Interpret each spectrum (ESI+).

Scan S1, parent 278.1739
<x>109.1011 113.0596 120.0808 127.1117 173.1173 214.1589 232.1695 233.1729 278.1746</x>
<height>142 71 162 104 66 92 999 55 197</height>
<assignment>"C8H13+" "C6H9O2+" "C8H10N+" "C8H15O+" "C9H17O3+" "C15H20N+" "C15H22NO+" "" "C16H24NO3+ precursor"</assignment>
Interpretation: C16H24NO3+; most likely C16H23NO3 as [M+H]+. No structure assigned. Class: Carboxylic acids and derivatives. Observed at 154 s.
Ranked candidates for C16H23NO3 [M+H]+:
CCCCCC(=O)CNC(Cc1ccccc1)C(=O)O (in silico): 0.18
something else: 0.82

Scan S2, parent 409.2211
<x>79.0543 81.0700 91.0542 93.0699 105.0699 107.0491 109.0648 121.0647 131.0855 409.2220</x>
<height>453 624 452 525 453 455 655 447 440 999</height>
<assignment>"C6H7+" "C6H9+" "C7H7+" "C7H9+" "C8H9+" "" "C7H9O+" "C8H9O+" "C10H11+" "C22H33O7+ precursor"</assignment>
Interpretation: C22H32O7, [M+H]+: CC(=O)OC1C(O)C2C(C)C3=CC(=O)OC3(O)CC2C2(C)CCCC(C)(CO)C12 or an isomer (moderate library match). Compound class: Naphthofurans. Observed at 162 s.

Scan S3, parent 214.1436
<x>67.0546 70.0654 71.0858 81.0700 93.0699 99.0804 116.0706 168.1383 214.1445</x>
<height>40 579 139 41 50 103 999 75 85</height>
<assignment>"C5H7+" "C4H8N+" "C5H11+" "C6H9+" "" "C6H11O+" "C5H10NO2+" "C10H18NO+" "C11H20NO3+ precursor"</assignment>
Interpretation: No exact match. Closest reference: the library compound, CCCCCCCCCCCC(=O)N1CCCC1C(=O)O ([M+H]+ 298.2377), shifted by -84.0939 (-C6H12). (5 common, 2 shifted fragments) That gives C11H19NO3 ([M+H]+). Likely change: C6H12 fewer (shorter chain). The formula is firmer than the structure. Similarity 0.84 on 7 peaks. Observed at 158 s.

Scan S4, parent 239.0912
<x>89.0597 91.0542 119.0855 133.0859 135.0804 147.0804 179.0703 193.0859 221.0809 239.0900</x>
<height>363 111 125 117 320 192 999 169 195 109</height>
<assignment>"C4H9O2+" "C7H7+" "C9H11+" "" "C9H11O+" "C10H11O+" "C10H11O3+" "C11H13O3+" "C12H13O4+" "C12H15O5+ precursor"</assignment>
Interpretation: C12H15O5+; most likely C12H14O5 as [M+H]+. No structure assigned. Observed at 153 s.

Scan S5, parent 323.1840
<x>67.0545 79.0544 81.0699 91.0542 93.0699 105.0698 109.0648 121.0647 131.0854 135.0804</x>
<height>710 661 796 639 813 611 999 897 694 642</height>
<assignment>"C5H7+" "C6H7+" "C6H9+" "C7H7+" "C7H9+" "C8H9+" "C7H9O+" "C8H9O+" "C10H11+" "C9H11O+"</assignment>
Interpretation: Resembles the [M+H]+ spectrum of 4-acetyloxy-8-(3-oxo-2-pent-2-enylcyclopenten-1-yl)octanoic acid (CCC=CCC1=C(CCCCC(CCC(=O)O)OC(C)=O)CCC1=O, m/z 351.2166); the precursor differs by -C2H4. 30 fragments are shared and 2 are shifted. That gives C18H26O5 ([M+H]+). Treat the relationship as a lead only. Observed at 159 s.

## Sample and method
Source given for the study: environmental samples
Acquired on: Q Exactive
Preparation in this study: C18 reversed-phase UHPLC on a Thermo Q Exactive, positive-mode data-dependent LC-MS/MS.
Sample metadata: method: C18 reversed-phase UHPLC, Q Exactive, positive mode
Title: EMP 500 Metabolomics
